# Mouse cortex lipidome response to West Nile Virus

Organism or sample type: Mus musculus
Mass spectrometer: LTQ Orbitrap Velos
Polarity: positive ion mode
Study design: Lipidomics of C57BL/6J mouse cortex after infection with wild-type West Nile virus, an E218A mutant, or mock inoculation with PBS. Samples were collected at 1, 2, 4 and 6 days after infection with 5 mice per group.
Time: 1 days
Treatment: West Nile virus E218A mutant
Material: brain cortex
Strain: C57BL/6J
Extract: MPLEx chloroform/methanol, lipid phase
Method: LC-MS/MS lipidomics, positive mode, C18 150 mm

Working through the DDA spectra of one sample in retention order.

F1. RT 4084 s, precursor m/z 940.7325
m/z 91.0540, rel 42, assignment C7H7+
m/z 93.0697, rel 35, assignment C7H9+
m/z 95.0854, rel 40, assignment C7H11+
m/z 105.0697, rel 35, assignment C8H9+
m/z 107.0853, rel 22, assignment C8H11+
m/z 109.1009, rel 30, assignment C8H13+
m/z 117.0696, rel 35, assignment C9H9+
m/z 119.0852, rel 39, assignment C9H11+
m/z 121.1009, rel 22, assignment C9H13+
m/z 129.0695, rel 20, assignment C10H9+
m/z 131.0852, rel 50, assignment C10H11+
m/z 133.1008, rel 29, assignment C10H13+
m/z 143.0851, rel 19, assignment C11H11+
m/z 145.1007, rel 31, assignment C11H13+
m/z 159.1164, rel 26, assignment C12H15+
m/z 171.1163, rel 20, assignment C13H15+
m/z 285.2415, rel 24, assignment C17H33O3+
m/z 595.4702, rel 100, assignment C39H63O4+
Best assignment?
[M+NH4]+ of TG 58:12, C61H94O6 (rule-based lipid annotation). Sum composition; the individual chains are not resolved.

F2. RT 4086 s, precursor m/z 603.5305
m/z 93.0697, rel 33, assignment C7H9+
m/z 95.0854, rel 100, assignment C7H11+
m/z 97.1010, rel 48, assignment C7H13+
m/z 107.0853, rel 30, assignment C8H11+
m/z 109.1010, rel 61, assignment C8H13+
m/z 111.1166, rel 20, assignment C8H15+
m/z 121.1009, rel 70, assignment C9H13+
m/z 123.1165, rel 21, assignment C9H15+
m/z 135.1165, rel 58, assignment C10H15+
m/z 137.1321, rel 7, assignment C10H17+
m/z 149.1321, rel 25, assignment C11H17+
m/z 163.1475, rel 9, assignment C12H19+
m/z 247.2413, rel 8, assignment C18H31+
m/z 264.2679, rel 8
m/z 265.2523, rel 10, assignment C18H33O+
m/z 338.3772, rel 20
m/z 339.3806, rel 10
m/z 603.5306, rel 10, assignment C39H71O4+ precursor
Which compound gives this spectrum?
Likely formula C39H72O5 ([M+H-H2O]+, ion C39H71O4+).

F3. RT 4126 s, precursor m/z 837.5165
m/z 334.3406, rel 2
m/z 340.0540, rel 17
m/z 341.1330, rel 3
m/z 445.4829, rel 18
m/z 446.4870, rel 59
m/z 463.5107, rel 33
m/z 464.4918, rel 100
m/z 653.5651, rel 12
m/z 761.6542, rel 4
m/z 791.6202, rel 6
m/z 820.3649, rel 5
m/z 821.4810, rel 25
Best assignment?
Unassigned.

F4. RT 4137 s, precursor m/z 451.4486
m/z 95.0853, rel 17, assignment C7H11+
m/z 97.1008, rel 14, assignment C7H13+
m/z 109.1008, rel 13, assignment C8H13+
m/z 111.1165, rel 9, assignment C8H15+
m/z 121.1008, rel 3, assignment C9H13+
m/z 123.1164, rel 8, assignment C9H15+
m/z 125.1320, rel 4, assignment C9H17+
m/z 135.1164, rel 4, assignment C10H15+
m/z 137.1320, rel 5, assignment C10H17+
m/z 139.1109, rel 5, assignment C9H15O+
m/z 149.1323, rel 4, assignment C11H17+
m/z 153.1270, rel 4, assignment C10H17O+
m/z 163.1474, rel 3, assignment C12H19+
m/z 167.1422, rel 3, assignment C11H19O+
m/z 377.3766, rel 3, assignment C26H49O+ loss of C4H10O
m/z 379.3931, rel 3, assignment C26H51O+ loss of C4H8O
m/z 397.4027, rel 59, assignment C26H53O2+ loss of C4H6
m/z 451.4493, rel 100, assignment C30H59O2+ precursor
Which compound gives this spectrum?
Formula only (level 4): ion C30H59O2+; adduct uncertain.

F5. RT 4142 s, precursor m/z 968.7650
m/z 91.0540, rel 41, assignment C7H7+
m/z 93.0697, rel 29, assignment C7H9+
m/z 95.0853, rel 44, assignment C7H11+
m/z 105.0696, rel 32, assignment C8H9+
m/z 107.0853, rel 17, assignment C8H11+
m/z 109.1009, rel 26, assignment C8H13+
m/z 117.0695, rel 30, assignment C9H9+
m/z 119.0852, rel 35, assignment C9H11+
m/z 121.1008, rel 17, assignment C9H13+
m/z 129.0695, rel 18, assignment C10H9+
m/z 131.0851, rel 42, assignment C10H11+
m/z 133.1007, rel 23, assignment C10H13+
m/z 143.0849, rel 18, assignment C11H11+
m/z 145.1007, rel 27, assignment C11H13+
m/z 157.1007, rel 17, assignment C12H13+
m/z 159.1164, rel 21, assignment C12H15+
m/z 313.2727, rel 21, assignment C19H37O3+
m/z 623.5009, rel 100, assignment C41H67O4+
Identity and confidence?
Lipid: TG 60:12 (C63H98O6, [M+NH4]+).

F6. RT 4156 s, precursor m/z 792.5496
m/z 91.0541, rel 22, assignment C7H7+
m/z 93.0699, rel 16, assignment C7H9+
m/z 95.0854, rel 31, assignment C7H11+
m/z 97.1010, rel 9, assignment C7H13+
m/z 105.0694, rel 9, assignment C8H9+
m/z 109.1008, rel 21, assignment C8H13+
m/z 117.0688, rel 9, assignment C9H9+
m/z 119.0854, rel 12, assignment C9H11+
m/z 120.9656, rel 8
m/z 121.1007, rel 8, assignment C9H13+
m/z 123.1163, rel 9, assignment C9H15+
m/z 131.0850, rel 17, assignment C10H11+
m/z 145.1008, rel 11, assignment C11H13+
m/z 167.9793, rel 10
m/z 184.0728, rel 25, assignment C5H15NO4P+
m/z 264.2678, rel 100, assignment C18H34N+
m/z 282.2771, rel 11, assignment C18H36NO+
m/z 651.5303, rel 24
Which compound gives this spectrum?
Composition C45H79NO8P+; not identified further.

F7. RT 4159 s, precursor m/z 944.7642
m/z 91.0541, rel 57, assignment C7H7+
m/z 93.0698, rel 33, assignment C7H9+
m/z 95.0854, rel 53, assignment C7H11+
m/z 105.0697, rel 45, assignment C8H9+
m/z 107.0853, rel 26, assignment C8H11+
m/z 109.1010, rel 31, assignment C8H13+
m/z 117.0696, rel 36, assignment C9H9+
m/z 119.0853, rel 60, assignment C9H11+
m/z 121.1009, rel 29, assignment C9H13+
m/z 131.0852, rel 44, assignment C10H11+
m/z 133.1009, rel 56, assignment C10H13+
m/z 145.1008, rel 28, assignment C11H13+
m/z 147.1165, rel 27, assignment C11H15+
m/z 171.1164, rel 24, assignment C13H15+
m/z 203.1789, rel 58, assignment C15H23+
m/z 313.2730, rel 100, assignment C19H37O3+
m/z 599.5022, rel 52, assignment C39H67O4+
m/z 623.5020, rel 68, assignment C41H67O4+
What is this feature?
Level 3: TG 58:10 | C61H98O6 | [M+NH4]+. Sum composition; the individual chains are not resolved.

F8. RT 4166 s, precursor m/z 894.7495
m/z 91.0540, rel 10, assignment C7H7+
m/z 93.0696, rel 11, assignment C7H9+
m/z 95.0853, rel 32, assignment C7H11+
m/z 97.1010, rel 11, assignment C7H13+
m/z 107.0852, rel 8, assignment C8H11+
m/z 109.1009, rel 21, assignment C8H13+
m/z 119.0852, rel 9, assignment C9H11+
m/z 121.1008, rel 20, assignment C9H13+
m/z 123.1165, rel 15, assignment C9H15+
m/z 131.0851, rel 12, assignment C10H11+
m/z 135.1164, rel 13, assignment C10H15+
m/z 145.1006, rel 8, assignment C11H13+
m/z 237.2205, rel 13, assignment C16H29O+
m/z 239.2364, rel 9, assignment C16H31O+
m/z 313.2727, rel 9, assignment C19H37O3+
m/z 549.4860, rel 100, assignment C35H65O4+
m/z 621.4858, rel 14, assignment C41H65O4+
m/z 623.5009, rel 19, assignment C41H67O4+
What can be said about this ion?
[M+NH4]+ of TG 54:7, C57H96O6 (rule-based lipid annotation).

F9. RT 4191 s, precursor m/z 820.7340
m/z 95.0854, rel 25, assignment C7H11+
m/z 97.1012, rel 11, assignment C7H13+
m/z 109.1008, rel 19, assignment C8H13+
m/z 111.1164, rel 8, assignment C8H15+
m/z 121.1009, rel 16, assignment C9H13+
m/z 123.1167, rel 14, assignment C9H15+
m/z 135.1165, rel 14, assignment C10H15+
m/z 137.1317, rel 9, assignment C10H17+
m/z 149.1325, rel 8, assignment C11H17+
m/z 237.2205, rel 19, assignment C16H29O+
m/z 265.2518, rel 8, assignment C18H33O+
m/z 521.4552, rel 55, assignment C33H61O4+
m/z 523.4722, rel 12, assignment C33H63O4+
m/z 547.4712, rel 49, assignment C35H63O4+
m/z 549.4863, rel 100, assignment C35H65O4+
m/z 575.5012, rel 24, assignment C37H67O4+
m/z 577.5205, rel 9, assignment C37H69O4+
m/z 603.5340, rel 10, assignment C39H71O4+
What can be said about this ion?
Lipid: TG 48:2 (C51H94O6, [M+NH4]+).

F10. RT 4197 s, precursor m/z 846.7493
m/z 95.0854, rel 32, assignment C7H11+
m/z 97.1010, rel 12, assignment C7H13+
m/z 109.1010, rel 22, assignment C8H13+
m/z 121.1009, rel 19, assignment C9H13+
m/z 123.1166, rel 18, assignment C9H15+
m/z 135.1164, rel 17, assignment C10H15+
m/z 137.1321, rel 10, assignment C10H17+
m/z 149.1321, rel 9, assignment C11H17+
m/z 184.0728, rel 10
m/z 237.2206, rel 19, assignment C16H29O+
m/z 239.2365, rel 7, assignment C16H31O+
m/z 263.2363, rel 13, assignment C18H31O+
m/z 265.2519, rel 10, assignment C18H33O+
m/z 547.4711, rel 60, assignment C35H63O4+
m/z 549.4864, rel 87, assignment C35H65O4+
m/z 573.4861, rel 50, assignment C37H65O4+
m/z 575.5016, rel 100, assignment C37H67O4+
m/z 601.5174, rel 24, assignment C39H69O4+
What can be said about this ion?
triacylglycerol; TG 50:3; C53H96O6; [M+NH4]+.

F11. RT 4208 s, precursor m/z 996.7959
m/z 91.0541, rel 50, assignment C7H7+
m/z 93.0697, rel 35, assignment C7H9+
m/z 95.0854, rel 45, assignment C7H11+
m/z 105.0697, rel 40, assignment C8H9+
m/z 107.0853, rel 24, assignment C8H11+
m/z 109.1009, rel 31, assignment C8H13+
m/z 117.0696, rel 38, assignment C9H9+
m/z 119.0852, rel 37, assignment C9H11+
m/z 121.1009, rel 22, assignment C9H13+
m/z 129.0696, rel 23, assignment C10H9+
m/z 131.0851, rel 51, assignment C10H11+
m/z 133.1008, rel 30, assignment C10H13+
m/z 143.0851, rel 20, assignment C11H11+
m/z 145.1007, rel 36, assignment C11H13+
m/z 159.1165, rel 24, assignment C12H15+
m/z 171.1163, rel 18, assignment C13H15+
m/z 341.3041, rel 23, assignment C21H41O3+
m/z 651.5330, rel 100, assignment C43H71O4+
Annotation?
Level 3: TG 62:12 | C65H102O6 | [M+NH4]+.

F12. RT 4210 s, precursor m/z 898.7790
m/z 93.0697, rel 8, assignment C7H9+
m/z 95.0854, rel 29, assignment C7H11+
m/z 97.1010, rel 7, assignment C7H13+
m/z 107.0853, rel 8, assignment C8H11+
m/z 109.1009, rel 22, assignment C8H13+
m/z 121.1008, rel 14, assignment C9H13+
m/z 123.1165, rel 13, assignment C9H15+
m/z 133.1009, rel 6, assignment C10H13+
m/z 135.1165, rel 12, assignment C10H15+
m/z 137.1320, rel 8, assignment C10H17+
m/z 149.1321, rel 8, assignment C11H17+
m/z 245.2256, rel 7, assignment C18H29+
m/z 263.2363, rel 19, assignment C18H31O+
m/z 265.2519, rel 11, assignment C18H33O+
m/z 552.5055, rel 12
m/z 553.5084, rel 9
m/z 599.5022, rel 54, assignment C39H67O4+
m/z 601.5173, rel 100, assignment C39H69O4+
What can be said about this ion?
Level 3: TG 54:5 | C57H100O6 | [M+NH4]+.

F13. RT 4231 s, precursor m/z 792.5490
m/z 91.0542, rel 22, assignment C7H7+
m/z 93.0697, rel 20, assignment C7H9+
m/z 95.0853, rel 32, assignment C7H11+
m/z 97.1008, rel 10, assignment C7H13+
m/z 105.0693, rel 10, assignment C8H9+
m/z 109.1005, rel 18, assignment C8H13+
m/z 117.0695, rel 12, assignment C9H9+
m/z 119.0854, rel 18, assignment C9H11+
m/z 123.1166, rel 9, assignment C9H15+
m/z 131.0849, rel 14, assignment C10H11+
m/z 133.1007, rel 12, assignment C10H13+
m/z 184.0727, rel 41, assignment C5H15NO4P+
m/z 252.2667, rel 10, assignment C17H34N+
m/z 264.2676, rel 100, assignment C18H34N+
m/z 282.2805, rel 15
m/z 310.3090, rel 11, assignment C20H40NO+
m/z 341.3055, rel 9, assignment C21H41O3+
m/z 651.5298, rel 23
What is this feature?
Composition C45H79NO8P+; not identified further.

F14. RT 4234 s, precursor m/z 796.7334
m/z 95.0853, rel 16, assignment C7H11+
m/z 97.1009, rel 5, assignment C7H13+
m/z 109.1008, rel 11, assignment C8H13+
m/z 111.1171, rel 3
m/z 123.1161, rel 9, assignment C9H15+
m/z 137.1319, rel 3
m/z 184.0723, rel 6
m/z 211.2053, rel 6, assignment C14H27O+
m/z 239.2362, rel 12, assignment C16H31O+
m/z 264.2680, rel 8, assignment C18H34N+
m/z 495.4304, rel 3
m/z 523.4705, rel 100, assignment C33H63O4+
m/z 537.4841, rel 6, assignment C34H65O4+
m/z 539.1770, rel 3
m/z 551.5013, rel 47, assignment C35H67O4+
m/z 659.3928, rel 2
m/z 779.6880, rel 2
Best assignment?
[M+NH4]+ of TG 46:0, C49H94O6 (rule-based lipid annotation).

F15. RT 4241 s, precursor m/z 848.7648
m/z 95.0854, rel 25, assignment C7H11+
m/z 97.1009, rel 12, assignment C7H13+
m/z 109.1009, rel 17, assignment C8H13+
m/z 111.1166, rel 7, assignment C8H15+
m/z 121.1008, rel 12, assignment C9H13+
m/z 123.1165, rel 11, assignment C9H15+
m/z 135.1164, rel 13, assignment C10H15+
m/z 137.1321, rel 6, assignment C10H17+
m/z 149.1321, rel 5, assignment C11H17+
m/z 219.2100, rel 4, assignment C16H27+
m/z 237.2205, rel 10, assignment C16H29O+
m/z 239.2362, rel 10, assignment C16H31O+
m/z 265.2518, rel 19, assignment C18H33O+
m/z 549.4861, rel 100, assignment C35H65O4+
m/z 551.5001, rel 4, assignment C35H67O4+
m/z 575.5015, rel 68, assignment C37H67O4+
m/z 577.5175, rel 77, assignment C37H69O4+
m/z 603.5330, rel 13, assignment C39H71O4+
Annotation?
Level 3: TG 50:2 | C53H98O6 | [M+NH4]+.

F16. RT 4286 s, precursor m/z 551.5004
m/z 95.0854, rel 100, assignment C7H11+
m/z 96.0887, rel 3
m/z 97.1010, rel 26, assignment C7H13+
m/z 109.1009, rel 64, assignment C8H13+
m/z 110.1043, rel 2
m/z 111.1166, rel 6, assignment C8H15+
m/z 123.1165, rel 29, assignment C9H15+
m/z 137.1320, rel 11, assignment C10H17+
m/z 151.1477, rel 4, assignment C11H19+
m/z 165.1632, rel 3
m/z 221.2256, rel 3
m/z 239.2362, rel 8, assignment C16H31O+
m/z 551.5023, rel 11, assignment C35H67O4+ precursor
Best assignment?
Composition C35H67O4+; not identified further.

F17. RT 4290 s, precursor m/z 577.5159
m/z 93.0698, rel 10, assignment C7H9+
m/z 95.0854, rel 94, assignment C7H11+
m/z 97.1010, rel 43, assignment C7H13+
m/z 107.0854, rel 12, assignment C8H11+
m/z 109.1010, rel 70, assignment C8H13+
m/z 111.1167, rel 18, assignment C8H15+
m/z 121.1010, rel 37, assignment C9H13+
m/z 123.1166, rel 35, assignment C9H15+
m/z 135.1165, rel 37, assignment C10H15+
m/z 137.1321, rel 14, assignment C10H17+
m/z 149.1322, rel 18, assignment C11H17+
m/z 151.1478, rel 10, assignment C11H19+
m/z 163.1478, rel 8, assignment C12H19+
m/z 165.1633, rel 8, assignment C12H21+
m/z 239.2364, rel 19, assignment C16H31O+
m/z 247.2414, rel 15, assignment C18H31+
m/z 265.2520, rel 29, assignment C18H33O+
m/z 577.5183, rel 100, assignment C37H69O4+ precursor
Best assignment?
Composition C37H69O4+; not identified further.

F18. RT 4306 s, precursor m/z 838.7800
m/z 95.0854, rel 17, assignment C7H11+
m/z 97.1010, rel 7, assignment C7H13+
m/z 109.1008, rel 14, assignment C8H13+
m/z 111.1168, rel 4, assignment C8H15+
m/z 123.1164, rel 11, assignment C9H15+
m/z 137.1324, rel 4
m/z 184.0728, rel 38
m/z 239.2358, rel 13, assignment C16H31O+
m/z 253.2514, rel 5, assignment C17H33O+
m/z 313.2752, rel 2
m/z 537.4866, rel 16, assignment C34H65O4+
m/z 551.5018, rel 54, assignment C35H67O4+
m/z 565.5168, rel 100, assignment C36H69O4+
m/z 579.5323, rel 14, assignment C37H71O4+
m/z 593.5432, rel 3
m/z 773.5393, rel 5
Which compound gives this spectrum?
Lipid: TG 49:0 (C52H100O6, [M+NH4]+).

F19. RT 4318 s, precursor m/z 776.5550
m/z 93.0697, rel 11, assignment C7H9+
m/z 95.0854, rel 11, assignment C7H11+
m/z 119.0861, rel 9, assignment C9H11+
m/z 131.0856, rel 12, assignment C10H11+
m/z 184.0729, rel 33, assignment C5H15NO4P+
m/z 209.0472, rel 6
m/z 259.7149, rel 6
m/z 294.1114, rel 8, assignment C18H16NO3+
m/z 294.3154, rel 26, assignment C20H40N+
m/z 339.2788, rel 7
m/z 385.2724, rel 100
m/z 392.2919, rel 20
m/z 400.1892, rel 8
m/z 575.7808, rel 7
m/z 593.3226, rel 6
m/z 614.3506, rel 6
m/z 654.4573, rel 6
m/z 685.8995, rel 6
Identity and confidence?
Composition C45H79NO7P+; not identified further. Likely class: Glycerophospholipids.

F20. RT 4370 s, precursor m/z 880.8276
m/z 95.0853, rel 16, assignment C7H11+
m/z 97.1009, rel 8, assignment C7H13+
m/z 109.1009, rel 11, assignment C8H13+
m/z 111.1165, rel 4
m/z 123.1165, rel 7, assignment C9H15+
m/z 137.1322, rel 3
m/z 239.2361, rel 7, assignment C16H31O+
m/z 249.2565, rel 2
m/z 267.2674, rel 7, assignment C18H35O+
m/z 341.3045, rel 3
m/z 551.5030, rel 2
m/z 579.5328, rel 100, assignment C37H71O4+
m/z 607.5645, rel 45, assignment C39H75O4+
Annotation?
Lipid: TG 52:0 (C55H106O6, [M+NH4]+).

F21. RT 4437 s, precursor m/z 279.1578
m/z 95.0855, rel 32, assignment C7H11+
m/z 109.1010, rel 26, assignment C8H13+
m/z 119.0849, rel 13, assignment C9H11+
m/z 121.1008, rel 21, assignment C9H13+
m/z 123.0808, rel 16, assignment C8H11O+
m/z 123.1164, rel 18, assignment C9H15+
m/z 135.1159, rel 13, assignment C10H15+
m/z 137.0959, rel 18, assignment C9H13O+
m/z 149.0227, rel 100, assignment C8H5O3+
m/z 149.0949, rel 11, assignment C10H13O+
m/z 149.1305, rel 11
m/z 161.1320, rel 11, assignment C12H17+
m/z 201.0451, rel 20
m/z 219.0569, rel 15
m/z 219.1693, rel 12
m/z 261.1677, rel 15
m/z 261.2198, rel 29
m/z 262.2243, rel 19
What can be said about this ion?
Likely formula C16H22O4 ([M+H]+, ion C16H23O4+).
Structure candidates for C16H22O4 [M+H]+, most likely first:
Dibutyl phthalate, CCCCOC(=O)c1ccccc1C(=O)OCCCC: 0.30
Diisobutyl phthalate, CC(C)COC(=O)c1ccccc1C(=O)OCC(C)C: 0.05
none of these: 0.65

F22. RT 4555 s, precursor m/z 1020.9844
m/z 95.0853, rel 100, assignment C7H11+
m/z 97.1009, rel 39, assignment C7H13+
m/z 99.9091, rel 5
m/z 109.1008, rel 60, assignment C8H13+
m/z 111.1168, rel 22, assignment C8H15+
m/z 113.8521, rel 5
m/z 123.1164, rel 30, assignment C9H15+
m/z 137.1318, rel 16, assignment C10H17+
m/z 150.9868, rel 6
m/z 177.0062, rel 6
m/z 178.0952, rel 5
m/z 178.1029, rel 5
m/z 372.8779, rel 7
m/z 600.3059, rel 5
m/z 663.6254, rel 70, assignment C43H83O4+
m/z 719.6852, rel 16
m/z 801.6785, rel 7
m/z 809.1817, rel 6
Which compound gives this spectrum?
Lipid: TG 62:0 (C65H126O6, [M+NH4]+). Sum composition; the individual chains are not resolved.

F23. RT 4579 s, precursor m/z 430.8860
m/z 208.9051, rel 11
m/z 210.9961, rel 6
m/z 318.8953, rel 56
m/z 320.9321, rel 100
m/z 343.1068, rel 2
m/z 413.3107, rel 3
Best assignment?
Unassigned.

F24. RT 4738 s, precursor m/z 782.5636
m/z 146.9814, rel 42, assignment C2H5NaO4P+
m/z 184.0728, rel 100
m/z 264.2677, rel 4, assignment C18H34N+
m/z 577.5183, rel 16
m/z 599.4997, rel 25
m/z 723.4923, rel 6, assignment C39H73NaO8P+ loss of C3H9N
m/z 782.5718, rel 2, assignment C42H82NNaO8P+ precursor
What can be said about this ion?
Composition C42H82NNaO8P+; not identified further.

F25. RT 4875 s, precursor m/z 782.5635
m/z 124.9996, rel 3
m/z 146.9812, rel 51, assignment C2H5NaO4P+
m/z 184.0726, rel 100
m/z 264.2671, rel 5, assignment C18H34N+
m/z 577.5168, rel 20
m/z 599.4990, rel 33
m/z 723.4919, rel 9, assignment C39H73NaO8P+ loss of C3H9N
m/z 782.5694, rel 4, assignment C42H82NNaO8P+ precursor
What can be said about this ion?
Composition C42H82NNaO8P+; not identified further.

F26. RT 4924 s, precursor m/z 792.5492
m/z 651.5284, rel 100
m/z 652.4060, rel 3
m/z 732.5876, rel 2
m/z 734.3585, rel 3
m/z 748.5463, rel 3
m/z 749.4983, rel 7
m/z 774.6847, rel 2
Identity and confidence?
Lipid: PE 40:6 (C45H78NO8P, [M+H]+). Only the total of carbons and double bonds is known.

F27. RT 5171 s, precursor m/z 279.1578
m/z 95.0854, rel 26, assignment C7H11+
m/z 107.0859, rel 11, assignment C8H11+
m/z 109.1010, rel 32, assignment C8H13+
m/z 123.0799, rel 13, assignment C8H11O+
m/z 123.1171, rel 14, assignment C9H15+
m/z 135.1150, rel 13
m/z 137.0952, rel 12, assignment C9H13O+
m/z 137.1316, rel 11, assignment C10H17+
m/z 149.0229, rel 100, assignment C8H5O3+
m/z 155.1311, rel 10
m/z 163.1127, rel 13
m/z 191.1033, rel 20
m/z 204.8449, rel 9
m/z 221.1164, rel 10, assignment C13H17O3+ loss of C3H6O
m/z 235.1297, rel 9
m/z 261.1658, rel 11
m/z 261.2215, rel 24
m/z 262.2252, rel 14
Identity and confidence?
Likely formula C16H22O4 ([M+H]+, ion C16H23O4+). Likely class: Benzene and substituted derivatives.
Structure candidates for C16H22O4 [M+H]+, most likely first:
Dibutyl phthalate, CCCCOC(=O)c1ccccc1C(=O)OCCCC: 0.30
Diisobutyl phthalate, CC(C)COC(=O)c1ccccc1C(=O)OCC(C)C: 0.05
none of these: 0.65
